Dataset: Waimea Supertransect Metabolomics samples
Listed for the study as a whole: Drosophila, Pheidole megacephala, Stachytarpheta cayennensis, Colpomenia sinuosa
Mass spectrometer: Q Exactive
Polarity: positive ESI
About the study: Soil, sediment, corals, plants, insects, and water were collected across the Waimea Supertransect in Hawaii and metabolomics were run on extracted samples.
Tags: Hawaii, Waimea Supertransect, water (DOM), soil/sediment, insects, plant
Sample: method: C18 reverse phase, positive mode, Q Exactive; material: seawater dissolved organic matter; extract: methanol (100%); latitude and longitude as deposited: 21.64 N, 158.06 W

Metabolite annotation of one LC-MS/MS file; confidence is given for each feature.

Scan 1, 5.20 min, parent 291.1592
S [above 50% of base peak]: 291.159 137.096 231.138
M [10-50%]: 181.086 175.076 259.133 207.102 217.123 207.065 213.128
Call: Ion formula C17H23O4+; adduct and structure open. (p = 1.00).
Assigned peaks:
291.159 = precursor
259.133 = C16H19O3+ (loss of CH4O)
231.138 = C15H19O2+ (loss of C2H4O2)
217.123 = C14H17O2+ (loss of C3H6O2)
213.128 = C15H17O+ (loss of C2H6O3)
207.102 = C12H15O3+ (loss of C5H8O)
207.065 = C11H11O4+ (loss of C6H12)
181.086 = C10H13O3+ (loss of C7H10O)
175.076 = C11H11O2+ (loss of C6H12O2)
137.096 = C9H13O+ (loss of C8H10O3)

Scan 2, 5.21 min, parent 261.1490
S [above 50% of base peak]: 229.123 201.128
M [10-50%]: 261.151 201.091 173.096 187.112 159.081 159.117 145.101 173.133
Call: Ion formula C16H21O3+; adduct and structure open. (p = 1.00).
Assigned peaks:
261.151 = precursor
229.123 = C15H17O2+ (loss of CH4O)
201.128 = C14H17O+ (loss of C2H4O2)
201.091 = C13H13O2+ (loss of C3H8O)
187.112 = C13H15O+ (loss of C3H6O2)
173.133 = C13H17+ (loss of C3H4O3)
173.096 = C12H13O+ (loss of C4H8O2)
159.117 = C12H15+ (loss of C4H6O3)
159.081 = C11H11O+ (loss of C5H10O2)
145.101 = C11H13+ (loss of C5H8O3)

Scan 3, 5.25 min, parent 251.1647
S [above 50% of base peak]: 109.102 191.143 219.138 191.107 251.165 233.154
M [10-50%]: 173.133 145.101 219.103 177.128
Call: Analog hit: artemisinin | CC1CCC2C(C)C(=O)OC3OC4(C)CCC1C32OO4 | [M+H-H2O]+ | delta -13.9793 | +H2 -O. Ion formula C15H23O3+. The link is tentative.
Assigned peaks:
251.165 = precursor
233.154 = C15H21O2+ (loss of H2O)
219.138 = C14H19O2+ (loss of CH4O)
191.143 = C13H19O+ (loss of C2H4O2)
191.107 = C12H15O2+ (loss of C3H8O)
177.128 = C12H17O+ (loss of C3H6O2)
173.133 = C13H17+ (loss of C2H6O3)
145.101 = C11H13+ (loss of C4H10O3)
109.102 = C8H13+ (loss of C7H10O3)

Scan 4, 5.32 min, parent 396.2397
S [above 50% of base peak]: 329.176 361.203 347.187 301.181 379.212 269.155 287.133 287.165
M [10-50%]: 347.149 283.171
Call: C21H34NO6+; most likely C21H30O6 as [M+NH4]+. No structure assigned. (p = 0.94).
Assigned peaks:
379.212 = C21H31O6+ (loss of NH3)
361.203 = C21H29O5+ (loss of H2O + NH3)
347.187 = C20H27O5+ (loss of CH7NO)
329.176 = C20H25O4+ (loss of CH9NO2)
301.181 = C19H25O3+ (loss of C2H9NO3)
287.165 = C18H23O3+ (loss of C3H11NO3)
283.171 = C19H23O2+ (loss of C2H11NO4)
269.155 = C18H21O2+ (loss of C3H13NO4)

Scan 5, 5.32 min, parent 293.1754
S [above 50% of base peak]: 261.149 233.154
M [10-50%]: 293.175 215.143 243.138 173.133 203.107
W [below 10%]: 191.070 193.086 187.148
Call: Ion formula C17H25O4+; adduct and structure open. (p = 1.00).
Assigned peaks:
293.175 = precursor
261.149 = C16H21O3+ (loss of CH4O)
243.138 = C16H19O2+ (loss of CH6O2)
233.154 = C15H21O2+ (loss of C2H4O2)
215.143 = C15H19O+ (loss of C2H6O3)
203.107 = C13H15O2+ (loss of C4H10O2)
193.086 = C11H13O3+ (loss of C6H12O)
191.070 = C11H11O3+ (loss of C6H14O)
187.148 = C14H19+ (loss of C3H6O4)
173.133 = C13H17+ (loss of C4H8O4)

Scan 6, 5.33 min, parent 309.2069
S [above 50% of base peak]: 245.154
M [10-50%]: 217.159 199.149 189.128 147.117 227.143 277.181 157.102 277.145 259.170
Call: Ion formula C18H29O4+; adduct and structure open. (p = 1.00).
Assigned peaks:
277.181 = C17H25O3+ (loss of CH4O)
259.170 = C17H23O2+ (loss of CH6O2)
245.154 = C16H21O2+ (loss of C2H8O2)
227.143 = C16H19O+ (loss of C2H10O3)
217.159 = C15H21O+ (loss of C3H8O3)
199.149 = C15H19+ (loss of C3H10O4)
189.128 = C13H17O+ (loss of C5H12O3)
157.102 = C12H13+ (loss of C6H16O4)
147.117 = C11H15+ (loss of C7H14O4)

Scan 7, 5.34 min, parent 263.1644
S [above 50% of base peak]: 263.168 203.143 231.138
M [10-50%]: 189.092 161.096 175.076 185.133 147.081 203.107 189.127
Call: Level 3: related to the [M+H]+ ion of Damsin, C=C1C(=O)OC2C1CCC(C)C1CCC(=O)C12C, with +CH2 (+14.0157 Da). Ion C16H23O3+, neutral C16H22O3. The scaffold is a hypothesis.
Assigned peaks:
263.168 = precursor
231.138 = C15H19O2+ (loss of CH4O)
203.143 = C14H19O+ (loss of C2H4O2)
203.107 = C13H15O2+ (loss of C3H8O)
189.127 = C13H17O+ (loss of C3H6O2)
189.092 = C12H13O2+ (loss of C4H10O)
185.133 = C14H17+ (loss of C2H6O3)
175.076 = C11H11O2+ (loss of C5H12O)
161.096 = C11H13O+ (loss of C5H10O2)
147.081 = C10H11O+ (loss of C6H12O2)

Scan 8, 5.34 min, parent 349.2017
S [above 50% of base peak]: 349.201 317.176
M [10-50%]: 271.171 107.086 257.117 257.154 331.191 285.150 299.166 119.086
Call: C20H29O5+; most likely C20H28O5 as [M+H]+. No structure assigned. (p = 0.71).
Assigned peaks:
349.201 = precursor
331.191 = C20H27O4+ (loss of H2O)
317.176 = C19H25O4+ (loss of CH4O)
299.166 = C19H23O3+ (loss of CH6O2)
285.150 = C18H21O3+ (loss of C2H8O2)
271.171 = C18H23O2+ (loss of C2H6O3)
257.154 = C17H21O2+ (loss of C3H8O3)
119.086 = C9H11+
107.086 = C8H11+

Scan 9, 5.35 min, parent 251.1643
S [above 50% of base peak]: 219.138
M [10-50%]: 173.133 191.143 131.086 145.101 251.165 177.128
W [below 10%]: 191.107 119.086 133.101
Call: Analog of Methyl jasmonate (CCC=CCC1C(=O)CCC1CC(=O)OC); mass difference +26.0157, +C2H2. Ion C15H23O3+, neutral C15H22O3. Likely change: C2H2 more (two carbons and a double bond). The link is tentative.
Assigned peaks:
251.165 = precursor
219.138 = C14H19O2+ (loss of CH4O)
191.143 = C13H19O+ (loss of C2H4O2)
191.107 = C12H15O2+ (loss of C3H8O)
177.128 = C12H17O+ (loss of C3H6O2)
173.133 = C13H17+ (loss of C2H6O3)
145.101 = C11H13+ (loss of C4H10O3)
133.101 = C10H13+ (loss of C5H10O3)
131.086 = C10H11+ (loss of C5H12O3)
119.086 = C9H11+ (loss of C6H12O3)

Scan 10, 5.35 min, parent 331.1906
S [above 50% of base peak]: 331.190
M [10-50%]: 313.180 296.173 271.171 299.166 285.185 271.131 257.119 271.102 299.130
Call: Ion formula C20H27O4+; adduct and structure open. (p = 1.00).
Assigned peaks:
331.190 = precursor
313.180 = C20H25O3+ (loss of H2O)
299.166 = C19H23O3+ (loss of CH4O)
285.185 = C19H25O2+ (loss of CH2O2)
271.171 = C18H23O2+ (loss of C2H4O2)
257.119 = C16H17O3+ (loss of C4H10O)

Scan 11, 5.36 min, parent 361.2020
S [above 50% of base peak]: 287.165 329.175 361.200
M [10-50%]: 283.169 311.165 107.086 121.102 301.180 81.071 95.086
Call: Ion formula C21H29O5+; adduct and structure open. (p = 1.00).
Assigned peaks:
361.200 = precursor
329.175 = C20H25O4+ (loss of CH4O)
311.165 = C20H23O3+ (loss of CH6O2)
301.180 = C19H25O3+ (loss of C2H4O2)
287.165 = C18H23O3+ (loss of C3H6O2)
283.169 = C19H23O2+ (loss of C2H6O3)
121.102 = C9H13+
107.086 = C8H11+
95.086 = C7H11+
81.071 = C6H9+

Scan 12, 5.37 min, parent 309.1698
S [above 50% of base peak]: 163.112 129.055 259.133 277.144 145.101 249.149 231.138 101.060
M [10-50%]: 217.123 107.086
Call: Ion formula C17H25O5+; adduct and structure open. (p = 1.00).
Assigned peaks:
277.144 = C16H21O4+ (loss of CH4O)
259.133 = C16H19O3+ (loss of CH6O2)
249.149 = C15H21O3+ (loss of C2H4O2)
231.138 = C15H19O2+ (loss of C2H6O3)
217.123 = C14H17O2+ (loss of C3H8O3)
163.112 = C11H15O+ (loss of C6H10O4)
145.101 = C11H13+ (loss of C6H12O5)
129.055 = C6H9O3+ (loss of C11H16O2)
107.086 = C8H11+
101.060 = C5H9O2+

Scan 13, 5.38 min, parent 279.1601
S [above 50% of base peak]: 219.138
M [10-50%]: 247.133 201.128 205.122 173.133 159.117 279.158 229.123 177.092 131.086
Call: C16H23O4+; most likely C16H22O4 as [M+H]+. No structure assigned. (p = 0.88).
Assigned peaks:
279.158 = precursor
247.133 = C15H19O3+ (loss of CH4O)
229.123 = C15H17O2+ (loss of CH6O2)
219.138 = C14H19O2+ (loss of C2H4O2)
205.122 = C13H17O2+ (loss of C3H6O2)
201.128 = C14H17O+ (loss of C2H6O3)
177.092 = C11H13O2+ (loss of C5H10O2)
173.133 = C13H17+ (loss of C3H6O4)
159.117 = C12H15+ (loss of C4H8O4)
131.086 = C10H11+ (loss of C6H12O4)

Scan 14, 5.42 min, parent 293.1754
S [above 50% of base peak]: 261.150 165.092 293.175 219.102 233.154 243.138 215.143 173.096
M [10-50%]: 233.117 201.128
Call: Ion formula C17H25O4+; adduct and structure open. (p = 0.99).
Assigned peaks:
293.175 = precursor
261.150 = C16H21O3+ (loss of CH4O)
243.138 = C16H19O2+ (loss of CH6O2)
233.154 = C15H21O2+ (loss of C2H4O2)
233.117 = C14H17O3+ (loss of C3H8O)
219.102 = C13H15O3+ (loss of C4H10O)
215.143 = C15H19O+ (loss of C2H6O3)
201.128 = C14H17O+ (loss of C3H8O3)
173.096 = C12H13O+ (loss of C5H12O3)
165.092 = C10H13O2+ (loss of C7H12O2)

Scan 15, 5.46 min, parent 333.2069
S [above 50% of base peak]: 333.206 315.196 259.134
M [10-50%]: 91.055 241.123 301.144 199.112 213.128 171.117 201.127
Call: Ion formula C20H29O4+; adduct and structure open. (p = 0.99).
Assigned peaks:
333.206 = precursor
315.196 = C20H27O3+ (loss of H2O)
259.134 = C16H19O3+ (loss of C4H10O)
213.128 = C15H17O+ (loss of C5H12O3)
201.127 = C14H17O+ (loss of C6H12O3)
199.112 = C14H15O+ (loss of C6H14O3)
171.117 = C13H15+ (loss of C7H14O4)
91.055 = C7H7+

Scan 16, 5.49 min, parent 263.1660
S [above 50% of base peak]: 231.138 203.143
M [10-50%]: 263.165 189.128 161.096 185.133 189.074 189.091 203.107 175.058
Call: Ion formula C16H23O3+; adduct and structure open. (p = 1.00).
Assigned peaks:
263.165 = precursor
231.138 = C15H19O2+ (loss of CH4O)
203.143 = C14H19O+ (loss of C2H4O2)
203.107 = C13H15O2+ (loss of C3H8O)
189.128 = C13H17O+ (loss of C3H6O2)
189.091 = C12H13O2+ (loss of C4H10O)
185.133 = C14H17+ (loss of C2H6O3)
161.096 = C11H13O+ (loss of C5H10O2)

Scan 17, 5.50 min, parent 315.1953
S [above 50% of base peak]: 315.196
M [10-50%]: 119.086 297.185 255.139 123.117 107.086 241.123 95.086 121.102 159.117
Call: Ion formula C20H27O3+; adduct and structure open. (p = 1.00).
Assigned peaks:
315.196 = precursor
297.185 = C20H25O2+ (loss of H2O)
255.139 = C17H19O2+ (loss of C3H8O)
241.123 = C16H17O2+ (loss of C4H10O)
159.117 = C12H15+ (loss of C8H12O3)
123.117 = C9H15+ (loss of C11H12O3)
121.102 = C9H13+ (loss of C11H14O3)
119.086 = C9H11+ (loss of C11H16O3)
107.086 = C8H11+
95.086 = C7H11+

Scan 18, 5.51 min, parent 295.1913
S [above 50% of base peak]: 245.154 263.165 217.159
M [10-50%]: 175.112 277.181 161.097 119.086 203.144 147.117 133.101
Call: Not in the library, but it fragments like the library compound (COC(=O)C1=CC(O)C23OOC1CC2(C)CCC3C(C)C) offset by -1.9793 = +CH2 -O. So [M+H]+ of C17H26O4. The link is tentative.
Assigned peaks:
277.181 = C17H25O3+ (loss of H2O)
263.165 = C16H23O3+ (loss of CH4O)
245.154 = C16H21O2+ (loss of CH6O2)
217.159 = C15H21O+ (loss of C2H6O3)
203.144 = C14H19O+ (loss of C3H8O3)
175.112 = C12H15O+ (loss of C5H12O3)
161.097 = C11H13O+ (loss of C6H14O3)
147.117 = C11H15+ (loss of C6H12O4)
133.101 = C10H13+ (loss of C7H14O4)
119.086 = C9H11+ (loss of C8H16O4)

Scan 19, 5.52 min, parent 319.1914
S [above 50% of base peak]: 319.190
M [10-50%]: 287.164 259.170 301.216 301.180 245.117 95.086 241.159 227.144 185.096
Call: Ion formula C19H27O4+; adduct and structure open. (p = 1.00).
Assigned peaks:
319.190 = precursor
301.180 = C19H25O3+ (loss of H2O)
287.164 = C18H23O3+ (loss of CH4O)
259.170 = C17H23O2+ (loss of C2H4O2)
245.117 = C15H17O3+ (loss of C4H10O)
241.159 = C17H21O+ (loss of C2H6O3)
227.144 = C16H19O+ (loss of C3H8O3)
185.096 = C13H13O+ (loss of C6H14O3)
95.086 = C7H11+

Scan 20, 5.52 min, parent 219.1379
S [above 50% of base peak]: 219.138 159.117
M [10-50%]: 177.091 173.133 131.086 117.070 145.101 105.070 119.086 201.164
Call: Ion formula C14H19O2+; adduct and structure open. (p = 1.00).
Assigned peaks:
219.138 = precursor
177.091 = C11H13O2+ (loss of C3H6)
173.133 = C13H17+ (loss of CH2O2)
159.117 = C12H15+ (loss of C2H4O2)
145.101 = C11H13+ (loss of C3H6O2)
131.086 = C10H11+ (loss of C4H8O2)
119.086 = C9H11+ (loss of C5H8O2)
117.070 = C9H9+ (loss of C5H10O2)
105.070 = C8H9+ (loss of C6H10O2)
